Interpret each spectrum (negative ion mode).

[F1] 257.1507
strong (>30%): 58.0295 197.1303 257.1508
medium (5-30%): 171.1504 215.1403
The ion is C12H21N2O4-.
Peak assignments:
257.1508: C12H21N2O4- (precursor)
215.1403: C10H19N2O3- (loss of C2H2O)
197.1303: C10H17N2O2- (loss of C2H4O2)
171.1504: C9H19N2O- (loss of C3H2O3)
58.0295: C2H4NO-

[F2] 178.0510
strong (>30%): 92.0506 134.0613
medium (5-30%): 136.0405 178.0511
Ion C9H8NO3-, likely [M-H]- of C9H9NO3; structure open.
Peak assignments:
178.0511: C9H8NO3- (precursor)
136.0405: C7H6NO2- (loss of C2H2O)
134.0613: C8H8NO- (loss of CO2)
92.0506: C6H6N- (loss of C3H2O3)
Ranked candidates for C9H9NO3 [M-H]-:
N-Acetylanthranilic acid, CC(=O)Nc1ccccc1C(=O)O (0.46)
4-Acetamidobenzoic acid, CC(=O)Nc1ccc(C(=O)O)cc1 (0.19)
not listed (0.35)

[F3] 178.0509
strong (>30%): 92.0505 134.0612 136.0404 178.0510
Ion C9H8NO3-, likely [M-H]- of C9H9NO3; structure open.
Peak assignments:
178.0510: C9H8NO3- (precursor)
136.0404: C7H6NO2- (loss of C2H2O)
134.0612: C8H8NO- (loss of CO2)
92.0505: C6H6N- (loss of C3H2O3)
Ranked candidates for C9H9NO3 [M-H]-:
N-Acetylanthranilic acid, CC(=O)Nc1ccccc1C(=O)O (0.46)
4-Acetamidobenzoic acid, CC(=O)Nc1ccc(C(=O)O)cc1 (0.19)
not listed (0.35)
